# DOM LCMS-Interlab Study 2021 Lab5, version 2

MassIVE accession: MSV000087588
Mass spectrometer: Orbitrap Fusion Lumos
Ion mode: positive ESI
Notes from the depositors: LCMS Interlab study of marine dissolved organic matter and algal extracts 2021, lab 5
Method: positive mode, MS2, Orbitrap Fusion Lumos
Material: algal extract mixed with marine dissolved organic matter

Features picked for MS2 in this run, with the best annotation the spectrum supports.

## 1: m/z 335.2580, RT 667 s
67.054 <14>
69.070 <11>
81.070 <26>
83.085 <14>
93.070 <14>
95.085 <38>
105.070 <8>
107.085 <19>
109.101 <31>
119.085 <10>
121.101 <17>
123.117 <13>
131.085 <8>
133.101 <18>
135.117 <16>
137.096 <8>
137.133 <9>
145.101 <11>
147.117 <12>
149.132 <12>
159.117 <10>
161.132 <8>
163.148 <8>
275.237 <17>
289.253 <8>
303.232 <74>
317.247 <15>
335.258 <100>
Ion formula C21H35O3+; adduct and structure open.
Assigned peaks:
- 67.054 C5H7+
- 69.070 C5H9+
- 81.070 C6H9+
- 83.085 C6H11+
- 93.070 C7H9+
- 95.085 C7H11+
- 105.070 C8H9+
- 107.085 C8H11+
- 109.101 C8H13+
- 119.085 C9H11+
- 121.101 C9H13+
- 123.117 C9H15+
- 131.085 C10H11+
- 133.101 C10H13+
- 135.117 C10H15+
- 137.096 C9H13O+
- 137.133 C10H17+
- 145.101 C11H13+
- 147.117 C11H15+
- 149.132 C11H17+
- 159.117 C12H15+
- 161.132 C12H17+
- 163.148 C12H19+
- 275.237 C19H31O+ (loss of C2H4O2)
- 289.253 C20H33O+ (loss of CH2O2)
- 303.232 C20H31O2+ (loss of CH4O)
- 317.247 C21H33O2+ (loss of H2O)
- 335.258 C21H35O3+ (precursor)

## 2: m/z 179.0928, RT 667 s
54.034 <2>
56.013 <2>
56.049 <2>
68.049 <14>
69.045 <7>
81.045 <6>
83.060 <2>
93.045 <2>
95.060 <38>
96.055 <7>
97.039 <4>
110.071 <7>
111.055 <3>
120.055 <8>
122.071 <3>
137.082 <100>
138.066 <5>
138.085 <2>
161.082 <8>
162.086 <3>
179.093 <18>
Ion formula C8H11N4O+; adduct and structure open.
Assigned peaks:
- 68.049 C4H6N+
- 69.045 C3H5N2+
- 81.045 C4H5N2+ (loss of C4H6N2O)
- 95.060 C5H7N2+ (loss of C3H4N2O)
- 96.055 C4H6N3+ (loss of C4H5NO)
- 110.071 C5H8N3+ (loss of C3H3NO)
- 120.055 C6H6N3+ (loss of C2H5NO)
- 137.082 C6H9N4+ (loss of C2H2O)
- 138.066 C6H8N3O+ (loss of C2H3N)
- 161.082 C8H9N4+ (loss of H2O)
- 179.093 C8H11N4O+ (precursor)

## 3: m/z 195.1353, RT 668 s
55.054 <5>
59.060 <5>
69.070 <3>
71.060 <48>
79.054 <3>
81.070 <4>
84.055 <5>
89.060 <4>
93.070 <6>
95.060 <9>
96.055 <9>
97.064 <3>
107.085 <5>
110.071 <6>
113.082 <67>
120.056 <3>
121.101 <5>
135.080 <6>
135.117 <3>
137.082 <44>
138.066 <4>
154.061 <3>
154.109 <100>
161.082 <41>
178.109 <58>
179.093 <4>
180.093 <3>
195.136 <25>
Ion formula C8H15N6+; adduct and structure open.
Assigned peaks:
- 55.054 C4H7+
- 59.060 C2H7N2+
- 71.060 C3H7N2+
- 84.055 C3H6N3+
- 95.060 C5H7N2+
- 96.055 C4H6N3+ (loss of C4H9N3)
- 110.071 C5H8N3+ (loss of C3H7N3)
- 113.082 C4H9N4+ (loss of C4H6N2)
- 137.082 C6H9N4+ (loss of C2H6N2)
- 154.109 C6H12N5+ (loss of C2H3N)
- 178.109 C8H12N5+ (loss of NH3)
- 195.136 C8H15N6+ (precursor)

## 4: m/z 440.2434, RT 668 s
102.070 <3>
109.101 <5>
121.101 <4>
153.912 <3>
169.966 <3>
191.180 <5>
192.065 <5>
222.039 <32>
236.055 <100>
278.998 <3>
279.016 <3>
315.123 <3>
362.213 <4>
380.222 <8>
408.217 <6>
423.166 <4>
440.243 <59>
No annotation.

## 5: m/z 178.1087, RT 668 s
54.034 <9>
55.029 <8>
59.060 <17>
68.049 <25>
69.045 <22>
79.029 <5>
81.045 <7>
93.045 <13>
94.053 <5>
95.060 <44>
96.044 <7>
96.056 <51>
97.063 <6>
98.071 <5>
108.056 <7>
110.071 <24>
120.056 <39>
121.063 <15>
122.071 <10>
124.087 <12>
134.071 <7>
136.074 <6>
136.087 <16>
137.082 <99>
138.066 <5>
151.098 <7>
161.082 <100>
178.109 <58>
Ion formula C8H12N5+; adduct and structure open.
Assigned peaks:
- 54.034 C3H4N+
- 55.029 C2H3N2+
- 59.060 C2H7N2+
- 68.049 C4H6N+
- 69.045 C3H5N2+
- 79.029 C4H3N2+ (loss of C4H9N3)
- 81.045 C4H5N2+ (loss of C4H7N3)
- 93.045 C5H5N2+ (loss of C3H7N3)
- 95.060 C5H7N2+ (loss of C3H5N3)
- 96.056 C4H6N3+ (loss of C4H6N2)
- 98.071 C4H8N3+ (loss of C4H4N2)
- 108.056 C5H6N3+ (loss of C3H6N2)
- 110.071 C5H8N3+ (loss of C3H4N2)
- 120.056 C6H6N3+ (loss of C2H6N2)
- 121.063 C6H7N3+•
- 122.071 C6H8N3+ (loss of C2H4N2)
- 124.087 C6H10N3+ (loss of C2H2N2)
- 134.071 C7H8N3+ (loss of CH4N2)
- 136.087 C7H10N3+ (loss of CH2N2)
- 137.082 C6H9N4+ (loss of C2H3N)
- 151.098 C7H11N4+ (loss of HCN)
- 161.082 C8H9N4+ (loss of NH3)
- 178.109 C8H12N5+ (precursor)

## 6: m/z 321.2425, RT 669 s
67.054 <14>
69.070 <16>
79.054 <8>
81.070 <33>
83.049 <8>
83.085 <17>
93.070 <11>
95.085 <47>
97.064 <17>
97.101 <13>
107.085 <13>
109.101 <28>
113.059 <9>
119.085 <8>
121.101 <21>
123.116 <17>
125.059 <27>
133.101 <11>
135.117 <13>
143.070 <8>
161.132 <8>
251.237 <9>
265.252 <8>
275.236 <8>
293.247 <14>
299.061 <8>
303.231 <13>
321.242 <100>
Level 3: related to FA 18:3 methyl ester, with +CO (+27.9949 Da). So [M+H]+ of C20H32O3. The link is tentative.
Assigned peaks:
- 67.054 C5H7+
- 69.070 C5H9+
- 79.054 C6H7+
- 81.070 C6H9+
- 83.049 C5H7O+
- 83.085 C6H11+
- 93.070 C7H9+
- 95.085 C7H11+
- 97.064 C6H9O+
- 97.101 C7H13+
- 107.085 C8H11+
- 109.101 C8H13+
- 113.059 C6H9O2+
- 119.085 C9H11+
- 121.101 C9H13+
- 123.116 C9H15+
- 125.059 C7H9O2+
- 133.101 C10H13+
- 135.117 C10H15+
- 161.132 C12H17+
- 321.242 C20H33O3+ (precursor)

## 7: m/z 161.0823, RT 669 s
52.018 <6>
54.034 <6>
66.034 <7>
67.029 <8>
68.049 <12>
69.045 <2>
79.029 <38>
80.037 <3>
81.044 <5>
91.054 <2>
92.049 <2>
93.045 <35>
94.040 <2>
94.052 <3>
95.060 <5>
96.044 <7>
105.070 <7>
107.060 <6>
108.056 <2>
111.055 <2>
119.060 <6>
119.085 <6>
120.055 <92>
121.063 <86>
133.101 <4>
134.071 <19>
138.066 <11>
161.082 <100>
Ion formula C8H9N4+; adduct and structure open.
Assigned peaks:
- 52.018 C3H2N+
- 54.034 C3H4N+
- 66.034 C4H4N+ (loss of C4H5N3)
- 67.029 C3H3N2+ (loss of C5H6N2)
- 68.049 C4H6N+ (loss of C4H3N3)
- 79.029 C4H3N2+ (loss of C4H6N2)
- 81.044 C4H5N2+ (loss of C4H4N2)
- 93.045 C5H5N2+ (loss of C3H4N2)
- 95.060 C5H7N2+ (loss of C3H2N2)
- 107.060 C6H7N2+ (loss of C2H2N2)
- 119.060 C7H7N2+ (loss of CH2N2)
- 120.055 C6H6N3+ (loss of C2H3N)
- 121.063 C6H7N3+•
- 134.071 C7H8N3+ (loss of HCN)
- 161.082 C8H9N4+ (precursor)

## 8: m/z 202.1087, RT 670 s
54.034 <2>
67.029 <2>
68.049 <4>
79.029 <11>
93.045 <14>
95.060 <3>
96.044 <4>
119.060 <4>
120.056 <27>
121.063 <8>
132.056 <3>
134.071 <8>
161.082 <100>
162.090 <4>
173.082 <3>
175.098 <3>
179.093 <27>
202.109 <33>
Ion formula C10H12N5+; adduct and structure open.
Assigned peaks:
- 68.049 C4H6N+
- 79.029 C4H3N2+
- 93.045 C5H5N2+
- 120.056 C6H6N3+ (loss of C4H6N2)
- 134.071 C7H8N3+ (loss of C3H4N2)
- 161.082 C8H9N4+ (loss of C2H3N)
- 202.109 C10H12N5+ (precursor)

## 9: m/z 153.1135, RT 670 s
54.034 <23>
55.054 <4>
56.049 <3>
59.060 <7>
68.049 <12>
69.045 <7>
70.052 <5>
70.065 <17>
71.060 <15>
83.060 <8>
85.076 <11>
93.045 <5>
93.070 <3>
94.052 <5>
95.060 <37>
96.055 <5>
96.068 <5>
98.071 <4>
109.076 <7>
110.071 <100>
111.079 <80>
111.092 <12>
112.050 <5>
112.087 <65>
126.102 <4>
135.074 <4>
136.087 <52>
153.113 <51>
Ion formula C7H13N4+; adduct and structure open.
Assigned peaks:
- 54.034 C3H4N+ (loss of C4H9N3)
- 59.060 C2H7N2+ (loss of C5H6N2)
- 68.049 C4H6N+ (loss of C3H7N3)
- 69.045 C3H5N2+ (loss of C4H8N2)
- 70.065 C4H8N+ (loss of C3H5N3)
- 71.060 C3H7N2+ (loss of C4H6N2)
- 83.060 C4H7N2+ (loss of C3H6N2)
- 85.076 C4H9N2+ (loss of C3H4N2)
- 93.045 C5H5N2+ (loss of C2H8N2)
- 95.060 C5H7N2+ (loss of C2H6N2)
- 96.055 C4H6N3+ (loss of C3H7N)
- 98.071 C4H8N3+ (loss of C3H5N)
- 109.076 C6H9N2+ (loss of CH4N2)
- 110.071 C5H8N3+ (loss of C2H5N)
- 111.092 C6H11N2+ (loss of CH2N2)
- 112.087 C5H10N3+ (loss of C2H3N)
- 126.102 C6H12N3+ (loss of HCN)
- 136.087 C7H10N3+ (loss of NH3)
- 153.113 C7H13N4+ (precursor)

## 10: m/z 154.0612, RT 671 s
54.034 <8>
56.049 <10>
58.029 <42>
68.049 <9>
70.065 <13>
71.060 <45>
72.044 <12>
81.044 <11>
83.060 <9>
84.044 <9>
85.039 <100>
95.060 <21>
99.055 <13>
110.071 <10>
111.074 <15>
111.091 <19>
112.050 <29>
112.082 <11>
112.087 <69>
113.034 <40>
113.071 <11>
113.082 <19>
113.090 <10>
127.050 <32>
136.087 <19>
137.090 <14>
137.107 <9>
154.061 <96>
Ion formula C6H8N3O2+; adduct and structure open.
Assigned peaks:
- 54.034 C3H4N+
- 56.049 C3H6N+ (loss of C3H2N2O2)
- 58.029 C2H4NO+ (loss of C4H4N2O)
- 68.049 C4H6N+ (loss of C2H2N2O2)
- 70.065 C4H8N+ (loss of C2N2O2)
- 71.060 C3H7N2+ (loss of C3HNO2)
- 72.044 C3H6NO+ (loss of C3H2N2O)
- 81.044 C4H5N2+ (loss of C2H3NO2)
- 83.060 C4H7N2+ (loss of C2HNO2)
- 84.044 C4H6NO+ (loss of C2H2N2O)
- 85.039 C3H5N2O+ (loss of C3H3NO)
- 95.060 C5H7N2+ (loss of CHNO2)
- 99.055 C4H7N2O+ (loss of C2HNO)
- 110.071 C5H8N3+ (loss of CO2)
- 112.050 C4H6N3O+ (loss of C2H2O)
- 113.034 C4H5N2O2+ (loss of C2H3N)
- 127.050 C5H7N2O2+ (loss of HCN)
- 154.061 C6H8N3O2+ (precursor)

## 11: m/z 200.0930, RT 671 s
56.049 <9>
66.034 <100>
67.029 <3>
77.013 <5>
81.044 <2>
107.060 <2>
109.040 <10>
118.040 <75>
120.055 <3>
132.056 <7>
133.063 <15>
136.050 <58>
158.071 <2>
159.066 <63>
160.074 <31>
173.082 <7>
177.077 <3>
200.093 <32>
Ion formula C10H10N5+; adduct and structure open.
Assigned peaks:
- 56.049 C3H6N+
- 66.034 C4H4N+
- 77.013 C4HN2+
- 118.040 C6H4N3+ (loss of C4H6N2)
- 132.056 C7H6N3+ (loss of C3H4N2)
- 133.063 C7H7N3+•
- 159.066 C8H7N4+ (loss of C2H3N)
- 160.074 C8H8N4+•
- 173.082 C9H9N4+ (loss of HCN)
- 200.093 C10H10N5+ (precursor)

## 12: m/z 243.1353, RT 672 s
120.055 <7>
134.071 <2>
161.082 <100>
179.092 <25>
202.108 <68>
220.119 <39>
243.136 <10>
Ion formula C12H15N6+; adduct and structure open. Another ion of the same compound would help confirm this.
Assigned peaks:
- 120.055 C6H6N3+
- 161.082 C8H9N4+ (loss of C4H6N2)
- 202.108 C10H12N5+ (loss of C2H3N)
- 243.136 C12H15N6+ (precursor)

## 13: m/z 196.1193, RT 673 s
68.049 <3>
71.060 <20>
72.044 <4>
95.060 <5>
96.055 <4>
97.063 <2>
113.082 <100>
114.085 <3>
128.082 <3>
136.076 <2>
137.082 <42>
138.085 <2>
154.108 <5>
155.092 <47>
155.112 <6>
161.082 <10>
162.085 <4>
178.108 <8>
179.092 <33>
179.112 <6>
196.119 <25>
Ion formula C8H14N5O+; adduct and structure open.
Assigned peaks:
- 71.060 C3H7N2+
- 72.044 C3H6NO+
- 95.060 C5H7N2+
- 113.082 C4H9N4+ (loss of C4H5NO)
- 137.082 C6H9N4+ (loss of C2H5NO)
- 154.108 C6H12N5+ (loss of C2H2O)
- 155.092 C6H11N4O+ (loss of C2H3N)
- 161.082 C8H9N4+ (loss of H2O + NH3)
- 178.108 C8H12N5+ (loss of H2O)
- 179.092 C8H11N4O+ (loss of NH3)
- 196.119 C8H14N5O+ (precursor)

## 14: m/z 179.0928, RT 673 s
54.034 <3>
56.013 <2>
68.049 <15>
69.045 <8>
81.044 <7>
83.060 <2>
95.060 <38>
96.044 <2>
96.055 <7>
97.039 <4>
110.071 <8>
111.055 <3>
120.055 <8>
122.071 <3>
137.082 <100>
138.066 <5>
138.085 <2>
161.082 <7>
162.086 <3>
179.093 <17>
Ion formula C8H11N4O+; adduct and structure open.
Assigned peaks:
- 68.049 C4H6N+
- 69.045 C3H5N2+
- 81.044 C4H5N2+ (loss of C4H6N2O)
- 95.060 C5H7N2+ (loss of C3H4N2O)
- 96.055 C4H6N3+ (loss of C4H5NO)
- 97.039 C4H5N2O+ (loss of C4H6N2)
- 110.071 C5H8N3+ (loss of C3H3NO)
- 120.055 C6H6N3+ (loss of C2H5NO)
- 137.082 C6H9N4+ (loss of C2H2O)
- 138.066 C6H8N3O+ (loss of C2H3N)
- 161.082 C8H9N4+ (loss of H2O)
- 179.093 C8H11N4O+ (precursor)

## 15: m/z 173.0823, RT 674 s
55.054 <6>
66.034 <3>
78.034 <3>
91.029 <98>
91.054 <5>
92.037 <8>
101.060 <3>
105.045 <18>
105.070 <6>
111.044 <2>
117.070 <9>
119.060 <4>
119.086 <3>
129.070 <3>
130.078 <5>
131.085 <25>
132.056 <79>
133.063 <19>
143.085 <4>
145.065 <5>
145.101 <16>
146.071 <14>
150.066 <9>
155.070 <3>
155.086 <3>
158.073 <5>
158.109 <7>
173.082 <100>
Ion formula C9H9N4+; adduct and structure open.
Assigned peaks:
- 91.029 C5H3N2+ (loss of C4H6N2)
- 91.054 C7H7+ (loss of C2H2N4)
- 105.045 C6H5N2+ (loss of C3H4N2)
- 132.056 C7H6N3+ (loss of C2H3N)
- 133.063 C7H7N3+•
- 146.071 C8H8N3+ (loss of HCN)
- 173.082 C9H9N4+ (precursor)

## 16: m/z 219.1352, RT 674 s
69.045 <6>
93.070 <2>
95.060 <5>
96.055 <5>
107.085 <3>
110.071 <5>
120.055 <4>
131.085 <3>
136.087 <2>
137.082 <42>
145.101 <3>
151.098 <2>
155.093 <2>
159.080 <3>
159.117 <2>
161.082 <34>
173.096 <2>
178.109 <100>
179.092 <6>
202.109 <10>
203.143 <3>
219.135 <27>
Ion formula C10H15N6+; adduct and structure open.
Assigned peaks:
- 69.045 C3H5N2+
- 95.060 C5H7N2+
- 96.055 C4H6N3+
- 110.071 C5H8N3+
- 120.055 C6H6N3+ (loss of C4H9N3)
- 137.082 C6H9N4+ (loss of C4H6N2)
- 161.082 C8H9N4+ (loss of C2H6N2)
- 178.109 C8H12N5+ (loss of C2H3N)
- 202.109 C10H12N5+ (loss of NH3)
- 219.135 C10H15N6+ (precursor)

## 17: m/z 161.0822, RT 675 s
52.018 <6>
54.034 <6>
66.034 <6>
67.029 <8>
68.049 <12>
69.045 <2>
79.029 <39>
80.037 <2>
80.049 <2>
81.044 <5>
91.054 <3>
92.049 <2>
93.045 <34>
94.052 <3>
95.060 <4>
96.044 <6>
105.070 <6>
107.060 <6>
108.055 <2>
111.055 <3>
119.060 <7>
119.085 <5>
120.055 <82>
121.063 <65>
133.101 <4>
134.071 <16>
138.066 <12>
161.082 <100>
Ion formula C8H9N4+; adduct and structure open.
Assigned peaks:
- 52.018 C3H2N+
- 54.034 C3H4N+
- 66.034 C4H4N+ (loss of C4H5N3)
- 67.029 C3H3N2+ (loss of C5H6N2)
- 68.049 C4H6N+ (loss of C4H3N3)
- 79.029 C4H3N2+ (loss of C4H6N2)
- 81.044 C4H5N2+ (loss of C4H4N2)
- 93.045 C5H5N2+ (loss of C3H4N2)
- 95.060 C5H7N2+ (loss of C3H2N2)
- 107.060 C6H7N2+ (loss of C2H2N2)
- 119.060 C7H7N2+ (loss of CH2N2)
- 120.055 C6H6N3+ (loss of C2H3N)
- 121.063 C6H7N3+•
- 134.071 C7H8N3+ (loss of HCN)
- 161.082 C8H9N4+ (precursor)

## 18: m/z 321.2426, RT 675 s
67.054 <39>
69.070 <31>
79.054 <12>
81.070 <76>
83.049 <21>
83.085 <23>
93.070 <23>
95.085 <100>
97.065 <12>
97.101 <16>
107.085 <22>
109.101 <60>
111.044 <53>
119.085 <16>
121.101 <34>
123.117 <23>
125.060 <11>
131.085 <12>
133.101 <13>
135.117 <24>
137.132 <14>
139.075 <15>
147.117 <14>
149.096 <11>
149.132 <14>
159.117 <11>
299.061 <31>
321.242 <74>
Ion formula C20H33O3+; adduct and structure open.
Assigned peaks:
- 67.054 C5H7+
- 69.070 C5H9+
- 79.054 C6H7+
- 81.070 C6H9+
- 83.049 C5H7O+
- 83.085 C6H11+
- 93.070 C7H9+
- 95.085 C7H11+
- 97.065 C6H9O+
- 97.101 C7H13+
- 107.085 C8H11+
- 109.101 C8H13+
- 111.044 C6H7O2+
- 119.085 C9H11+
- 121.101 C9H13+
- 123.117 C9H15+
- 125.060 C7H9O2+
- 131.085 C10H11+
- 133.101 C10H13+
- 135.117 C10H15+
- 137.132 C10H17+
- 139.075 C8H11O2+
- 147.117 C11H15+
- 149.096 C10H13O+
- 149.132 C11H17+
- 159.117 C12H15+
- 321.242 C20H33O3+ (precursor)

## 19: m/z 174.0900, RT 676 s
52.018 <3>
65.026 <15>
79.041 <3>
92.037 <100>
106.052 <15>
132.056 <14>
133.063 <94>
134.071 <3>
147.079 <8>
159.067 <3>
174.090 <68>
No confident match or formula.

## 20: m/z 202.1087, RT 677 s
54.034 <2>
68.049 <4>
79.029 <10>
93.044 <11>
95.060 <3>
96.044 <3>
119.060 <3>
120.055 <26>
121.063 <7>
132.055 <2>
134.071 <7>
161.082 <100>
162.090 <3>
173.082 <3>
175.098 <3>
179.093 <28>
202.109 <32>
Ion formula C10H12N5+; adduct and structure open.
Assigned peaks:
- 79.029 C4H3N2+
- 93.044 C5H5N2+
- 120.055 C6H6N3+ (loss of C4H6N2)
- 134.071 C7H8N3+ (loss of C3H4N2)
- 161.082 C8H9N4+ (loss of C2H3N)
- 202.109 C10H12N5+ (precursor)

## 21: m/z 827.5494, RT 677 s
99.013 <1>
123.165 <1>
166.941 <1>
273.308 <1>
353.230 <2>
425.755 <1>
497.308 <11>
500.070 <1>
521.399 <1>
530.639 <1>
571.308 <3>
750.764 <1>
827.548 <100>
No annotation.

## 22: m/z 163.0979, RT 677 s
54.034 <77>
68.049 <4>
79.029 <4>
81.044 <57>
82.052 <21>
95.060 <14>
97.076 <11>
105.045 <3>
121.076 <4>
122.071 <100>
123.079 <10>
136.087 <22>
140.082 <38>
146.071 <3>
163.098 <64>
Ion formula C8H11N4+; adduct and structure open.
Assigned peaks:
- 54.034 C3H4N+
- 79.029 C4H3N2+ (loss of C4H8N2)
- 81.044 C4H5N2+ (loss of C4H6N2)
- 95.060 C5H7N2+ (loss of C3H4N2)
- 97.076 C5H9N2+ (loss of C3H2N2)
- 122.071 C6H8N3+ (loss of C2H3N)
- 123.079 C6H9N3+•
- 136.087 C7H10N3+ (loss of HCN)
- 163.098 C8H11N4+ (precursor)
